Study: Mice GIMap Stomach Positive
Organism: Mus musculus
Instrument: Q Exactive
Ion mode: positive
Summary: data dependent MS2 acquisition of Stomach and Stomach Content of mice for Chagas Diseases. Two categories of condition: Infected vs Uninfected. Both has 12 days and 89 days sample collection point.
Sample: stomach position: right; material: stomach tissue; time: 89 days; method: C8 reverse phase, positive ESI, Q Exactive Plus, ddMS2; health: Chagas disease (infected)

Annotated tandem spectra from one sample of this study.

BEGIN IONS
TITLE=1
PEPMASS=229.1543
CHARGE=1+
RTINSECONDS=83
70.0651 999 C4H8N+
80.9450 39
116.9660 58
142.9816 96
154.9415 34
154.9816 197
168.9971 72
172.9523 45
172.9919 32
180.9973 40
199.0079 111
209.0598 43
211.0083 55
229.1550 241 precursor
END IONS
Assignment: Likely formula C11H20N2O3 ([M+H]+, ion C11H21N2O3+).

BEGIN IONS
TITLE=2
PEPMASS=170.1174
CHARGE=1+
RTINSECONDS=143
55.0545 821 C4H7+
67.0543 293 C5H7+
79.0542 548 C6H7+ (C3H9NO2 lost)
81.0698 210 C6H9+ (C3H7NO2 lost)
83.0854 749 C6H11+ (C3H5NO2 lost)
97.1011 999 C7H13+ (C2H3NO2 lost)
100.1119 262 C6H14N+ (C3H2O2 lost)
107.0854 831 C8H11+ (CH5NO2 lost)
124.1119 445 C8H14N+ (CH2O2 lost)
125.0959 802 C8H13O+ (CH3NO lost)
135.0803 328 C9H11O+ (H2O + NH3 lost)
142.1225 312
152.1067 210
170.1176 500 precursor
END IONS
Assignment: Level 3: related to the [M+H-H2O]+ ion of Azelaic acid, O=C(O)CCCCCCCC(=O)O, with +HN -O (-0.9840 Da). That gives C9H16NO2+. The scaffold is a hypothesis.

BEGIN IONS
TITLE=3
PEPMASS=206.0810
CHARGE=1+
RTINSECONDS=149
81.0335 43 C5H5O+
103.0540 274 C8H7+
118.0651 32
119.0681 27
131.0491 999 C9H7O+ (C2H5NO2 lost)
132.0443 27
146.0598 585 C9H8NO+ (C2H4O2 lost)
147.0635 76
160.0759 22
174.0549 47 C10H8NO2+ (CH4O lost)
178.0490 51 C9H8NO3+ (C2H4 lost)
188.0705 25
189.0742 121
206.0798 52 precursor
END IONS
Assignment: Ion formula C11H12NO3+; adduct and structure open.
Candidates for C11H11NO3 [M+H]+, with the chance of each: N-Cinnamoylglycine, O=C(O)CNC(=O)C=Cc1ccccc1, p=10% | none of these, p=90%

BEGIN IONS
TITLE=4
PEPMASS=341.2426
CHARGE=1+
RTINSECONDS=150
55.0545 77 C4H7+
56.0498 155 C3H6N+
67.0543 115 C5H7+
69.0700 99 C5H9+
81.0698 109 C6H9+
95.0854 138 C7H11+
109.1011 178 C8H13+
140.1069 89 C8H14NO+
154.1225 999 C9H16NO+
157.1335 85 C8H17N2O+
168.1378 90 C10H18NO+
171.1491 647 C9H19N2O+
323.2319 185 C18H31N2O3+ (H2O lost)
341.2419 90 precursor
END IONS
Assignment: Ion formula C18H33N2O4+; adduct and structure open.

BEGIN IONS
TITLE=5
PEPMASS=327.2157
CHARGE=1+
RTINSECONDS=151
55.0545 284 C4H7+
67.0543 345 C5H7+
79.0542 266 C6H7+
81.0698 350 C6H9+
91.0541 195 C7H7+
93.0698 250 C7H9+
95.0854 305 C7H11+
105.0699 190 C8H9+
107.0855 189 C8H11+
109.0646 189 C7H9O+
123.0803 262 C8H11O+
273.1841 241 C18H25O2+ (3 H2O lost)
291.1951 999 C18H27O3+ (2 H2O lost)
309.2046 209 C18H29O4+ (H2O lost)
END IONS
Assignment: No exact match. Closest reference: FA 18:2;O3 ([M+H-2H2O]+ 293.2111), shifted by +34.0055 (+H2O2). Ion formula C18H31O5+. Reads as two hydroxyls across a double bond. Treat the relationship as a lead only.

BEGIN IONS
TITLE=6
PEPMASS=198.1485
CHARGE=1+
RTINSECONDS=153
67.0543 317 C5H7+
69.0699 667 C5H9+
79.0541 245 C6H7+
91.0541 489 C7H7+
93.0699 245 C7H9+
95.0857 207 C7H11+
97.0649 232 C6H9O+
107.0855 235 C8H11+ (C3H9NO2 lost)
128.1431 221 C8H18N+ (C3H2O2 lost)
135.1166 579 C10H15+ (CH5NO2 lost)
152.0817 302
152.1434 489 C10H18N+ (CH2O2 lost)
153.1269 230 C10H17O+ (CH3NO lost)
198.1482 999 precursor
END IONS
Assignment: Ion formula C11H20NO2+; adduct and structure open.

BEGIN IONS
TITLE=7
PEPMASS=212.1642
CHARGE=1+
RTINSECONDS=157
55.0545 355 C4H7+
67.0543 268 C5H7+
69.0699 501 C5H9+
81.0699 416 C6H9+
83.0854 435 C6H11+
93.0698 375 C7H9+
95.0855 184 C7H11+
97.0647 173 C6H9O+
107.0854 246 C8H11+
142.1587 178 C9H20N+ (C3H2O2 lost)
149.1324 439 C11H17+ (CH5NO2 lost)
166.1589 613 C11H20N+ (CH2O2 lost)
194.1537 238 C12H20NO+ (H2O lost)
212.1637 999 precursor
END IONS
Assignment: Ion formula C12H22NO2+; adduct and structure open.

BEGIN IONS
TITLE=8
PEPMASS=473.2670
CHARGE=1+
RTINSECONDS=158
55.0545 281 C4H7+
58.9952 207 C2H3S+
76.0214 857 C2H6NS+
81.0698 222 C6H9+
83.0854 201 C6H11+
97.1011 261 C7H13+
116.0163 328 C4H6NOS+
125.0960 203 C8H13O+
162.0216 497 C5H8NO3S+
179.0482 999
277.2156 379 C18H29O2+
287.1418 369 C13H23N2O3S+
455.2559 333 C23H39N2O5S+ (H2O lost)
473.2671 314 precursor
END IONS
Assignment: Tentative composition C23H41N2O6S+. This ion alone may not settle the call.

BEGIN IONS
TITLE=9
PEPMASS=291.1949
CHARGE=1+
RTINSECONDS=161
67.0543 240 C5H7+
79.0542 278 C6H7+
81.0698 282 C6H9+
91.0541 273 C7H7+
93.0697 253 C7H9+
105.0697 226 C8H9+
107.0490 146 C7H7O+
107.0853 178 C8H11+
109.0647 397 C7H9O+
119.0853 177 C9H11+
131.0854 175 C10H11+
135.0802 417 C9H11O+
273.1846 450 C18H25O2+ (H2O lost)
291.1949 999 precursor
END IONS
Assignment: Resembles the [M+H-H2O]+ spectrum of FA 18:3;O2 (m/z 293.2111); the precursor differs by -H2. Ion formula C18H27O3+. The scaffold is a hypothesis.

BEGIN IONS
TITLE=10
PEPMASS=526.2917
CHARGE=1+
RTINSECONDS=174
62.0602 160 C2H8NO+
67.0543 335 C5H7+
79.0542 284 C6H7+
81.0698 223 C6H9+
88.0392 298 C3H6NO2+
91.0541 332 C7H7+
93.0698 222 C7H9+
95.0854 172 C7H11+
98.9841 217 H4O4P+
104.1068 155 C5H14NO+
105.0698 175 C8H9+
106.0497 135 C3H8NO3+
341.3044 407 C21H41O3+
385.2730 999 C25H37O3+
END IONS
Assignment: Ion formula C27H45NO7P+; adduct and structure open.

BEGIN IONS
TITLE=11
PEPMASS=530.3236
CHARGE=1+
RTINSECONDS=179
55.0545 89 C4H7+
57.0337 97 C3H5O+
62.0602 81 C2H8NO+
67.0543 296 C5H7+
69.0699 100 C5H9+
79.0542 195 C6H7+
81.0698 243 C6H9+
91.0541 229 C7H7+
93.0698 203 C7H9+
95.0854 171 C7H11+
105.0698 148 C8H9+
107.0854 82 C8H11+
119.0854 98 C9H11+
389.3050 999 C25H41O3+
END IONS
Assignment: [M+H]+ of LPE 22:4, C27H48NO7P (rule-based lipid annotation).

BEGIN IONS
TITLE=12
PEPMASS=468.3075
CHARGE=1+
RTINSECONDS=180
57.0701 233 C4H9+
62.0602 282 C2H8NO+
67.0542 49 C5H7+
71.0855 142 C5H11+
81.0698 64 C6H9+
85.1011 89 C6H13+
95.0855 98 C7H11+
98.9841 78 H4O4P+
104.1068 62
155.0101 69 C3H8O5P+
296.2942 110 C19H38NO+
327.2889 999 C20H39O3+
407.2553 72 C20H40O6P+ (C2H7NO lost)
450.2978 57 C22H45NO6P+ (H2O lost)
END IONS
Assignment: Fragments are those of a lysophosphatidylethanolamine. Mass fits LPE 17:0, C22H46NO7P, as [M+H]+. Branching and the place of the chain on the backbone are not determined.

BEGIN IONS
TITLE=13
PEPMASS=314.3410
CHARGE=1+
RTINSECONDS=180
55.0545 76 C4H7+
57.0701 164 C4H9+
62.0602 60 C2H8NO+
67.0543 38 C5H7+
69.0699 76 C5H9+
71.0855 76 C5H11+
81.0698 41 C6H9+
83.0854 52 C6H11+
85.1009 37 C6H13+
95.0854 36 C7H11+
97.1011 39 C7H13+
296.2944 230
296.3305 500 C20H42N+ (H2O lost)
314.3410 999 precursor
END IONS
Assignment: Likely formula C20H43NO ([M+H]+, ion C20H44NO+).

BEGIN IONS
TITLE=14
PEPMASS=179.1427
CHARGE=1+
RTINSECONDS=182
55.0545 240 C4H7+
67.0543 879 C5H7+
79.0542 577 C6H7+
81.0698 999 C6H9+ (C6H10O lost)
83.0490 279 C5H7O+ (C7H12 lost)
91.0541 472 C7H7+ (C5H12O lost)
93.0698 403 C7H9+ (C5H10O lost)
95.0854 800 C7H11+ (C5H8O lost)
97.0647 316 C6H9O+ (C6H10 lost)
105.0697 297 C8H9+ (C4H10O lost)
119.0854 415 C9H11+ (C3H8O lost)
133.1010 301 C10H13+ (C2H6O lost)
161.1322 343 C12H17+ (H2O lost)
179.1427 945 precursor
END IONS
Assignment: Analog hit: FA 18:2 | [M+H-H2O]+ | delta -84.0939 | -C6H12. Ion formula C12H19O+.

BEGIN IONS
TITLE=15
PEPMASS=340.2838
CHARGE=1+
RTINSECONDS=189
55.0545 113 C4H7+
57.0701 49 C4H9+
60.0446 189 C2H6NO+
67.0543 75 C5H7+
69.0699 137 C5H9+
81.0698 119 C6H9+
83.0854 103 C6H11+
95.0854 96 C7H11+
97.1012 67 C7H13+
109.1011 64 C8H13+
142.1590 74 C9H20N+
280.2632 141 C18H34NO+ (C2H4O2 lost)
298.2736 179 C18H36NO2+ (C2H2O lost)
340.2844 999 precursor
END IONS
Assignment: Likely formula C20H37NO3 ([M+H]+, ion C20H38NO3+).

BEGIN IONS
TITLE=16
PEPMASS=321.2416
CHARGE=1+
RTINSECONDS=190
55.0545 66 C4H7+
67.0543 105 C5H7+
69.0699 95 C5H9+
81.0697 126 C6H9+
93.0698 77 C7H9+
95.0854 594 C7H11+
107.0853 63 C8H11+
109.0647 124 C7H9O+
109.1010 77 C8H13+
123.0802 384 C8H11O+
179.1428 444 C12H19O+
265.1795 111 C16H25O3+ (C4H8 lost)
303.2310 223 C20H31O2+ (H2O lost)
321.2410 999 precursor
END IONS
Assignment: Ion formula C20H33O3+; adduct and structure open.

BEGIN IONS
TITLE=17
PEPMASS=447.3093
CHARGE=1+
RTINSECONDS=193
57.0702 95 C4H9+
67.0543 121 C5H7+
69.0699 106 C5H9+
81.0698 169 C6H9+
86.0964 67
93.0696 95 C7H9+
95.0854 999 C7H11+
107.0854 68 C8H11+
109.1011 153 C8H13+
123.1166 58 C9H15+
145.1011 69 C11H13+
184.0731 140 C9H12O4+•
303.2314 775 C20H31O2+
321.2408 75 C20H33O3+
END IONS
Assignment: Ion formula C27H43O5+; adduct and structure open.
Candidates for C27H42O5 [M+H]+, with the chance of each: CC(C)CCCC(C)C1CCC2C(=CC(=O)OC3(C)CCC(O)CC3=O)C(=O)CCC21C, p=19% | none of these, p=81%

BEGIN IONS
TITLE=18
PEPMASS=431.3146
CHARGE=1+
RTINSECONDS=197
67.0543 144 C5H7+
69.0699 180 C5H9+
79.0542 171 C6H7+
81.0698 999 C6H9+
93.0698 215 C7H9+
95.0854 506 C7H11+
105.0698 153 C8H9+
107.0854 169 C8H11+
109.1011 139 C8H13+
112.9997 262
121.0647 141 C8H9O+
169.0258 274
413.3045 195 C27H41O3+ (H2O lost)
431.3154 220 precursor
END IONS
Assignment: Tentative composition C27H43O4+.

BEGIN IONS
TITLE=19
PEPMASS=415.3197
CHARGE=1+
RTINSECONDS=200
57.0701 187 C4H9+
69.0699 254 C5H9+
81.0698 625 C6H9+
91.0540 181 C7H7+
93.0698 213 C7H9+
95.0854 455 C7H11+
105.0699 234 C8H9+
107.0855 198 C8H11+
109.1011 190 C8H13+
119.0854 999 C9H11+
145.1009 192 C11H13+
379.2986 294 C27H39O+ (2 H2O lost)
397.3090 515 C27H41O2+ (H2O lost)
415.3186 812 precursor
END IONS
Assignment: Ion formula C27H43O3+; adduct and structure open.
Candidates, with the chance of each: CC(C)CCCC(C)C1CCC2C3CC(=O)C4(O)CC(O)CC(O)C4(C)C3C(O)CC12C as [M+H-2H2O]+, p=6% | CC(C)CCCC(C)C1CCC2(O)C3=CC(=O)C4(O)CC(O)CCC4(C)C3CCC12C as [M+H-H2O]+, p=3% | CC(C)CCCC(C)C1CCC(C2=CC(O)C3(O)CC(O)CCC3(C)C2=O)C1(C)CCO as [M+H-2H2O]+, p=3% | none of these, p=88%

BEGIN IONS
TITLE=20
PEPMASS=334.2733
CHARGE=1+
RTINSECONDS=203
55.0545 50 C4H7+
67.0543 115 C5H7+
81.0698 145 C6H9+
93.0697 56 C7H9+
94.0649 98 C6H8N+
95.0854 119 C7H11+
108.0806 82 C7H10N+
109.1010 57 C8H13+
120.0807 50 C8H10N+
134.0962 41 C9H12N+
136.1119 266 C9H14N+
302.2473 50 C20H32NO+ (CH4O lost)
317.2832 46
334.2736 999 precursor
END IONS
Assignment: Ion formula C21H36NO2+; adduct and structure open.

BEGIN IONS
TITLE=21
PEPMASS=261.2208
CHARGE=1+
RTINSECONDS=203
67.0543 223 C5H7+
79.0542 222 C6H7+
81.0698 285 C6H9+
91.0541 154 C7H7+
93.0698 324 C7H9+
95.0854 213 C7H11+
105.0698 120 C8H9+
107.0854 214 C8H11+
121.1010 206 C9H13+
131.0854 177 C10H11+
135.1167 172 C10H15+
145.1010 164 C11H13+
243.2105 491 C18H27+ (H2O lost)
261.2210 999 precursor
END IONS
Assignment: Ion formula C18H29O+; adduct and structure open.

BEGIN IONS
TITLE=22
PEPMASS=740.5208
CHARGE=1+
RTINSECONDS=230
55.0545 219 C4H7+
57.0701 247 C4H9+
67.0543 673 C5H7+
69.0699 201 C5H9+
79.0541 272 C6H7+
81.0698 564 C6H9+
86.0963 218 C5H12N+
91.0541 321 C7H7+
93.0698 264 C7H9+
95.0854 481 C7H11+
184.0732 266 C5H15NO4P+
306.2785 310 C20H36NO+
313.2736 267 C19H37O3+
599.5027 999 C39H67O4+
END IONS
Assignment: Ion formula C41H75NO8P+; adduct and structure open.

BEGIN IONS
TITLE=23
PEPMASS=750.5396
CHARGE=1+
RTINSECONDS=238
55.0545 206 C4H7+
67.0543 621 C5H7+
69.0699 207 C5H9+
79.0542 461 C6H7+
81.0698 507 C6H9+
91.0541 621 C7H7+
93.0698 398 C7H9+
95.0854 400 C7H11+
105.0698 297 C8H9+
119.0854 259 C9H11+
184.0732 579 C5H15NO4P+
361.2731 999 C23H37O3+
387.2880 331 C25H39O3+
390.2762 399 C20H41NO4P+
END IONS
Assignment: Ion formula C43H77NO7P+; adduct and structure open.

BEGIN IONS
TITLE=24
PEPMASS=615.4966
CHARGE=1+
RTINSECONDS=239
55.0545 314 C4H7+
67.0543 705 C5H7+
69.0699 324 C5H9+
79.0542 366 C6H7+
81.0698 797 C6H9+
91.0541 305 C7H7+
93.0698 521 C7H9+
95.0854 655 C7H11+
105.0697 300 C8H9+
107.0854 341 C8H11+
109.1010 310 C8H13+
119.0854 310 C9H11+
121.1010 283 C9H13+
615.4962 999 precursor
END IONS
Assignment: Ion formula C39H67O5+; adduct and structure open.

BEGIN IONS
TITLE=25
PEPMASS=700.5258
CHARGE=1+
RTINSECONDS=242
55.0545 181 C4H7+
57.0337 140 C3H5O+
59.0493 247 C3H7O+
67.0543 397 C5H7+
69.0699 195 C5H9+
79.0542 137 C6H7+
81.0698 373 C6H9+
83.0854 104 C6H11+
93.0698 124 C7H9+
95.0854 277 C7H11+
109.1010 114 C8H13+
266.2837 86 C18H36N+
337.2732 999 C21H37O3+
364.2602 308 C18H39NO4P+
END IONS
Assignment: Ion formula C39H75NO7P+; adduct and structure open. Class: Glycerophospholipids.

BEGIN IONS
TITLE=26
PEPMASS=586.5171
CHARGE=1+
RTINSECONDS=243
55.0545 73 C4H7+
62.0602 323 C2H8NO+
67.0543 130 C5H7+
69.0698 66 C5H9+
79.0542 36
81.0698 112 C6H9+
83.0855 35
93.0699 30
95.0854 93 C7H11+
98.0599 113 C5H8NO+
109.1009 34
306.2786 999 C20H36NO+
324.2890 300 C20H38NO2+
586.5165 208 precursor
END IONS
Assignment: [M+Na]+ of Cer 36:2;O2, C36H69NO3. This ion alone may not settle the call.

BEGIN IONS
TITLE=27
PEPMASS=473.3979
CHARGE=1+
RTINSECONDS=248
55.0545 101 C4H7+
57.0701 112 C4H9+
69.0699 145 C5H9+
83.0854 111 C6H11+
97.1011 87 C7H13+
135.0801 54 C9H11O+
137.0962 108 C9H13O+
147.0801 85 C10H11O+
149.0960 82 C10H13O+
164.0830 72
165.0909 999 C10H13O2+
166.0939 74
207.1014 996 C12H15O3+
431.3839 264
END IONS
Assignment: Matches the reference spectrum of alpha-TOCHOPHERYL ACETATE. Formula C31H52O3, ion [M+H]+, structure CC(=O)Oc1c(C)c(C)c2c(c1C)CCC(C)(CCCC(C)CCCC(C)CCCC(C)C)O2. The spectrum does not place double bonds or branches.

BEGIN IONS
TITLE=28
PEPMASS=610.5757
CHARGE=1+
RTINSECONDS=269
60.0445 263 C2H6NO+
67.0542 219 C5H7+
81.0697 218 C6H9+
82.0650 340 C5H8N+
86.0962 332 C5H12N+
95.0856 226 C7H11+
104.1068 575 C5H14NO+
124.9998 217
184.0730 462
264.2680 532 C18H34N+
282.2793 407 C18H36NO+
292.2993 999 C20H38N+
310.3096 477 C20H40NO+
592.5646 424 C38H74NO3+ (H2O lost)
END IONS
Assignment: Best formula C38H75NO4 as [M+H]+; not identified further.

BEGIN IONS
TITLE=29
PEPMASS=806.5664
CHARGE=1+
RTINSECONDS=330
56.0497 15
60.0809 66 C3H10N+
67.0543 12
71.0729 50
81.0698 16
86.0963 382 C5H12N+
95.0853 11
98.9840 49 H4O4P+
104.1067 22
124.9996 238 C2H6O4P+
146.9815 31
184.0731 999 C5H15NO4P+
623.4955 17
END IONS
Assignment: [M+H]+ of PC 38:6, C46H80NO8P.

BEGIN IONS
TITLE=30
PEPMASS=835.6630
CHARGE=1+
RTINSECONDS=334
60.0809 60 C3H10N+
67.0543 23
71.0729 111
86.0963 659 C5H12N+
87.0997 37
98.9841 47
104.1068 28
124.9997 243
146.9815 150 C2H5NaO4P+
184.0732 999
185.0767 117
652.5991 136 C42H79NNaO2+
776.5900 149 C44H84NNaO6P+ (C3H9N lost)
835.6680 68 precursor
END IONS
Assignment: Ion formula C47H93N2NaO6P+; adduct and structure open.
